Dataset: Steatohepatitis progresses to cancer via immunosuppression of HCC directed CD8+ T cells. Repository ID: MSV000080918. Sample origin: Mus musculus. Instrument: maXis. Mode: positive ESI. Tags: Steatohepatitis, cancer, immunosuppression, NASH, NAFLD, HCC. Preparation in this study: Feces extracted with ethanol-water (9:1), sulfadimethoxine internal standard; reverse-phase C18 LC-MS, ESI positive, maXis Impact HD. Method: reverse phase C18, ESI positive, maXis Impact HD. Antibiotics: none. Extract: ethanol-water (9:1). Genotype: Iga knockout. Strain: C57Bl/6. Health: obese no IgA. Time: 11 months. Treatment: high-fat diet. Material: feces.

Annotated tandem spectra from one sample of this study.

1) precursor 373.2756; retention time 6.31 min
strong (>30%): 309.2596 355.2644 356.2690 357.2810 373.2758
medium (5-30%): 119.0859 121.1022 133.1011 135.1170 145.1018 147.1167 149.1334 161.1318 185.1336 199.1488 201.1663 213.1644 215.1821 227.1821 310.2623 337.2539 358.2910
Ion formula C24H37O3+; adduct and structure open.
Assigned peaks: 119.0859 C9H11+; 121.1022 C9H13+; 133.1011 C10H13+; 135.1170 C10H15+; 145.1018 C11H13+; 147.1167 C11H15+; 149.1334 C11H17+; 161.1318 C12H17+; 185.1336 C14H17+; 199.1488 C15H19+; 213.1644 C16H21+; 309.2596 C23H33+; 337.2539 C24H33O+; 355.2644 C24H35O2+; 373.2758 precursor

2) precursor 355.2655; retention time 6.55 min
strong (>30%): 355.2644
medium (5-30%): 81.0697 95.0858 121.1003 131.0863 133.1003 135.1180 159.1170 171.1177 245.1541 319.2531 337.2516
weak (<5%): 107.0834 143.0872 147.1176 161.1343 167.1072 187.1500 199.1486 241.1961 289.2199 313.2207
Ion formula C24H35O2+; adduct and structure open.
Assigned peaks: 81.0697 C6H9+; 95.0858 C7H11+; 121.1003 C9H13+; 131.0863 C10H11+; 133.1003 C10H13+; 135.1180 C10H15+; 147.1176 C11H15+; 159.1170 C12H15+; 167.1072 C10H15O2+; 171.1177 C13H15+; 187.1500 C14H19+; 199.1486 C15H19+; 241.1961 C18H25+; 245.1541 C16H21O2+; 337.2516 C24H33O+; 355.2644 precursor

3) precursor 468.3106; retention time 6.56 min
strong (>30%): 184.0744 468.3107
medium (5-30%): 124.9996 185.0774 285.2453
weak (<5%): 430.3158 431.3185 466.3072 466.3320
Ion formula C22H47NO7P+; adduct and structure open.
Assigned peaks: 124.9996 C2H6O4P+; 468.3107 precursor

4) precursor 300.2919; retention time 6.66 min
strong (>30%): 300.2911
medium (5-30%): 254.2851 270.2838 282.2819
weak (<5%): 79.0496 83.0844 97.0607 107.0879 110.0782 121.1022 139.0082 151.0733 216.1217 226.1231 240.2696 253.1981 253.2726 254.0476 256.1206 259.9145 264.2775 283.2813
Ion formula C18H38NO2+; adduct and structure open.
Assigned peaks: 83.0844 C6H11+; 121.1022 C9H13+; 240.2696 C16H34N+; 254.2851 C17H36N+; 282.2819 C18H36NO+; 300.2911 precursor

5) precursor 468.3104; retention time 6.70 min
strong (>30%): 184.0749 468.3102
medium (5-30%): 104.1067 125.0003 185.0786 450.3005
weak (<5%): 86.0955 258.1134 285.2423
LPC 14:0, C22H46NO7P, [M+H]+; lysophosphatidylcholine by its class-specific fragments.
Assigned peaks: 86.0955 C5H12N+; 104.1067 C5H14NO+; 125.0003 C2H6O4P+; 450.3005 C22H45NO6P+; 468.3102 precursor

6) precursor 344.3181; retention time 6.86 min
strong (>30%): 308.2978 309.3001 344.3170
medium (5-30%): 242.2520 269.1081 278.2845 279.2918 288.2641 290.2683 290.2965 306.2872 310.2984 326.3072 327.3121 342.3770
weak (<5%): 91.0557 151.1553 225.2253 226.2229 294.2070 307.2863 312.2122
C20H42NO3+; most likely C20H41NO3 as [M+H]+. No structure assigned.
Assigned peaks: 91.0557 C7H7+; 278.2845 C19H36N+; 290.2683 C16H36NO3+; 308.2978 C20H38NO+; 326.3072 C20H40NO2+; 344.3170 precursor

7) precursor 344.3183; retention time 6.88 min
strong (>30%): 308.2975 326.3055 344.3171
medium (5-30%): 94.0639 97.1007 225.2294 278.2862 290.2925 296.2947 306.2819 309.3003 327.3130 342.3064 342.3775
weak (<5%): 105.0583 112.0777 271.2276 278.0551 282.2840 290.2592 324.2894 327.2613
C20H42NO3+; most likely C20H41NO3 as [M+H]+. No structure assigned.
Assigned peaks: 94.0639 C6H8N+; 97.1007 C7H13+; 271.2276 C16H31O3+; 278.2862 C19H36N+; 296.2947 C19H38NO+; 308.2975 C20H38NO+; 326.3055 C20H40NO2+; 344.3171 precursor

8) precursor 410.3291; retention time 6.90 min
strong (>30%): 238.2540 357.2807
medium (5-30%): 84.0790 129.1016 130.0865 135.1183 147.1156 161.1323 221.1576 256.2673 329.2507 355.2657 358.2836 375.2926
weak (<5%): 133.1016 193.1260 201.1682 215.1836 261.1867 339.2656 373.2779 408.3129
Ion formula C24H44NO4+; adduct and structure open.
Assigned peaks: 133.1016 C10H13+; 135.1183 C10H15+; 147.1156 C11H15+; 161.1323 C12H17+; 238.2540 C16H32N+; 329.2507 C22H33O2+; 339.2656 C24H35O+; 357.2807 C24H37O2+; 375.2926 C24H39O3+

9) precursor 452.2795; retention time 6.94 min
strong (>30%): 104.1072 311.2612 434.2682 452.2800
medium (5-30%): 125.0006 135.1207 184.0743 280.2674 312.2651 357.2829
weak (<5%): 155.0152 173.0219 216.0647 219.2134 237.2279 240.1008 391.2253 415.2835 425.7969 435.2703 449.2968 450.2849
Ion formula C21H43NO7P+; adduct and structure open. Likely class: Glycerophospholipids.
Assigned peaks: 104.1072 C5H14NO+; 125.0006 C2H6O4P+; 311.2612 C19H35O3+; 434.2682 C21H41NO6P+; 452.2800 precursor

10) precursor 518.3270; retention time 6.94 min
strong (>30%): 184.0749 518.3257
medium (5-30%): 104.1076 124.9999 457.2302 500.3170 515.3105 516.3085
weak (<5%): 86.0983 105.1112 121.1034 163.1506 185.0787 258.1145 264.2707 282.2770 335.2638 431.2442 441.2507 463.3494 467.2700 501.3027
lysophosphatidylcholine; LPC 18:3; C26H48NO7P; [M+H]+.
Assigned peaks: 104.1076 C5H14NO+; 124.9999 C2H6O4P+; 258.1145 C15H16NO3+; 264.2707 C18H34N+; 500.3170 C26H47NO6P+; 501.3027 C26H46O7P+; 518.3257 precursor

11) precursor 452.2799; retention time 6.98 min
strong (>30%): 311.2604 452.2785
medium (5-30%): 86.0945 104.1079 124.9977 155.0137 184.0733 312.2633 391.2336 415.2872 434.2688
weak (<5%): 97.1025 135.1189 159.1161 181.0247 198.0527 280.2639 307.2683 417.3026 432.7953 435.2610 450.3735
Ion formula C21H43NO7P+; adduct and structure open.
Assigned peaks: 97.1025 C7H13+; 104.1079 C5H14NO+; 184.0733 C5H15NO4P+; 280.2639 C18H34NO+; 311.2604 C19H35O3+; 434.2688 C21H41NO6P+; 452.2785 precursor

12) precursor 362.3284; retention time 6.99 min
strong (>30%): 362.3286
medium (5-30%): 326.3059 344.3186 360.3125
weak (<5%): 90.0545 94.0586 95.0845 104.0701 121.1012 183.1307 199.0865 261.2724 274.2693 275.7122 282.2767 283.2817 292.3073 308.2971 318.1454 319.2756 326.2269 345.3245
Ion formula probably C20H44NO4+.
Assigned peaks: 90.0545 C3H8NO2+; 95.0845 C7H11+; 104.0701 C4H10NO2+; 121.1012 C9H13+; 282.2767 C18H36NO+; 308.2971 C20H38NO+; 326.3059 C20H40NO2+; 344.3186 C20H42NO3+; 362.3286 precursor

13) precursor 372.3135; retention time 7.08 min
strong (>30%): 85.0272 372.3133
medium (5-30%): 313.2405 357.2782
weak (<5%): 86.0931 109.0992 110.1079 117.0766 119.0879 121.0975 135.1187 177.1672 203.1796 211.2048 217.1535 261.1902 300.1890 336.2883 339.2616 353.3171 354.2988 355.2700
Ion formula C21H42NO4+; adduct and structure open.
Assigned peaks: 85.0272 C4H5O2+; 203.1796 C15H23+; 211.2048 C14H27O+; 313.2405 C18H33O4+; 354.2988 C21H40NO3+; 372.3133 precursor

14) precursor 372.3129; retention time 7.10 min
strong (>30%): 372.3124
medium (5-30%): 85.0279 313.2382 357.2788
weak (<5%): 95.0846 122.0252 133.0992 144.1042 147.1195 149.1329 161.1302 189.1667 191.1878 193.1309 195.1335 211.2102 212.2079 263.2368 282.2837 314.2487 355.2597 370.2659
Ion formula C21H42NO4+; adduct and structure open. Likely class: Fatty Acyls.
Assigned peaks: 85.0279 C4H5O2+; 95.0846 C7H11+; 149.1329 C11H17+; 263.2368 C18H31O+; 313.2382 C18H33O4+; 372.3124 precursor

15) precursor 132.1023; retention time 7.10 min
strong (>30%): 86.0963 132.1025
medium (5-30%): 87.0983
C6H14NO2+; most likely C6H13NO2 as [M+H]+. No structure assigned.
Assigned peaks: 86.0963 C5H12N+; 132.1025 precursor
Possible structures for C6H13NO2 [M+H]+ (probability): Leucine, CC(C)CC(N)C(=O)O (28%); Isoleucine, CCC(C)C(N)C(=O)O (8%); not listed (64%)

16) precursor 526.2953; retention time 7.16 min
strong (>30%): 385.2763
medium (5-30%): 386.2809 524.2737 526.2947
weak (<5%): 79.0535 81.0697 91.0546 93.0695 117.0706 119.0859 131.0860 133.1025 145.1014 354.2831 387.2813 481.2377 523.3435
Fragments are those of a lysophosphatidylethanolamine. Mass fits LPE 22:6, C27H44NO7P, as [M+H]+.
Assigned peaks: 385.2763 C25H37O3+; 526.2947 precursor

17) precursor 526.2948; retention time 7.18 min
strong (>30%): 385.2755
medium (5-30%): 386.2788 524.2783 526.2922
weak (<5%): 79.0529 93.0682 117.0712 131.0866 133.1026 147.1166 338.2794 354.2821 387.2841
LPE 22:6, C27H44NO7P, [M+H]+; lysophosphatidylethanolamine by its class-specific fragments. The chain is known only by its carbons and double bonds.
Assigned peaks: 385.2755 C25H37O3+; 526.2922 precursor

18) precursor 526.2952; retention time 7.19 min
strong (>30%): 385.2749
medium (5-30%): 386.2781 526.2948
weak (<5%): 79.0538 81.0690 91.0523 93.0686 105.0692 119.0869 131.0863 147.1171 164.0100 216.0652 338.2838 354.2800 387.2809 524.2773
[M+H]+ of LPE 22:6, C27H44NO7P (rule-based lipid annotation).
Assigned peaks: 385.2749 C25H37O3+; 526.2948 precursor

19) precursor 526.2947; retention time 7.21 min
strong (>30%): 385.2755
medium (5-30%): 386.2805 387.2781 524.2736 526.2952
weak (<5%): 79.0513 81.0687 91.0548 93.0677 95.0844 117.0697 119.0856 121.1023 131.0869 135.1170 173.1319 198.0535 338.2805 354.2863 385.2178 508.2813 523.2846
lysophosphatidylethanolamine; LPE 22:6; C27H44NO7P; [M+H]+.
Assigned peaks: 385.2755 C25H37O3+; 526.2952 precursor

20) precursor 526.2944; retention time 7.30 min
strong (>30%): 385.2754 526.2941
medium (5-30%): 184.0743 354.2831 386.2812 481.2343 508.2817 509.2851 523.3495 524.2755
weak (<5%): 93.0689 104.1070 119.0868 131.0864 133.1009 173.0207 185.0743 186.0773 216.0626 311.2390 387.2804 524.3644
Ion formula C27H45NO7P+; adduct and structure open. Likely class: Glycerophospholipids.
Assigned peaks: 93.0689 C7H9+; 104.1070 C5H14NO+; 119.0868 C9H11+; 131.0864 C10H11+; 133.1009 C10H13+; 173.0207 C3H10O6P+; 186.0773 C8H12NO4+; 216.0626 C5H15NO6P+; 311.2390 C22H31O+; 385.2754 C25H37O3+; 481.2343 C25H38O7P+; 508.2817 C27H43NO6P+; 526.2941 precursor

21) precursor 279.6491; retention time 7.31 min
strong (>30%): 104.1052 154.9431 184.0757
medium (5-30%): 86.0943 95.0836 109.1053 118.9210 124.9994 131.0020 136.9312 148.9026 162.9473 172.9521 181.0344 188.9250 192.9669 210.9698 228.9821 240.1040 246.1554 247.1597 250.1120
Not annotated.

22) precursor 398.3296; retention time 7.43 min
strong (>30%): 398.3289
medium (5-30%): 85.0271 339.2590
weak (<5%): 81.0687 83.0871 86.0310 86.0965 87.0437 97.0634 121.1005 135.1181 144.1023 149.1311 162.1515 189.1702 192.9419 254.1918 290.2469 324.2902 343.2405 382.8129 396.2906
Ion formula C23H44NO4+; adduct and structure open.
Assigned peaks: 81.0687 C6H9+; 85.0271 C4H5O2+; 86.0965 C5H12N+; 121.1005 C9H13+; 135.1181 C10H15+; 144.1023 C7H14NO2+; 149.1311 C11H17+; 398.3289 precursor

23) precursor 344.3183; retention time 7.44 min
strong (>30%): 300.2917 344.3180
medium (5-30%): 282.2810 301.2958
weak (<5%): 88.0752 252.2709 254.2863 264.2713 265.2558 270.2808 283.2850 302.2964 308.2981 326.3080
C20H42NO3+; most likely C20H41NO3 as [M+H]+. No structure assigned.
Assigned peaks: 88.0752 C4H10NO+; 252.2709 C17H34N+; 264.2713 C18H34N+; 270.2808 C17H36NO+; 282.2810 C18H36NO+; 300.2917 C18H38NO2+; 326.3080 C20H40NO2+; 344.3180 precursor
Possible structures for C20H41NO3 [M+H]+ (probability): 4-(hydroxymethyl)-2-methyl-6-tetradecyl-1,3-oxazinan-5-ol, CCCCCCCCCCCCCCC1OC(C)NC(CO)C1O (10%); not listed (90%)

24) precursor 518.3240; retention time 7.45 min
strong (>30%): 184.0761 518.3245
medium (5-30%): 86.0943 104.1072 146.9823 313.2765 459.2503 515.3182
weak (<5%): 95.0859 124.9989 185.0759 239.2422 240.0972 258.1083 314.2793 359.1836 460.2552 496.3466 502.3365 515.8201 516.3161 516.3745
Ion formula C24H50NNaO7P+; adduct and structure open.
Assigned peaks: 104.1072 C5H14NO+; 146.9823 C2H5NaO4P+; 184.0761 C12H10NO+; 459.2503 C21H41NaO7P+; 518.3245 precursor

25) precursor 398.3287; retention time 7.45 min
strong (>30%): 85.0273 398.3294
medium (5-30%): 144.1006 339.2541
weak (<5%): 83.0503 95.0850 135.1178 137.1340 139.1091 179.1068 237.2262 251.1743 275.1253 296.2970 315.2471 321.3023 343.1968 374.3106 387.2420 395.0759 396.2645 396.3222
Level 3: CAR 16:1 | C23H43NO4 | [M+H]+. Double-bond position and branching are not determined.
Assigned peaks: 85.0273 C4H5O2+; 95.0850 C7H11+; 135.1178 C10H15+; 137.1340 C10H17+; 144.1006 C7H14NO2+; 296.2970 C19H38NO+; 339.2541 C20H35O4+; 398.3294 precursor
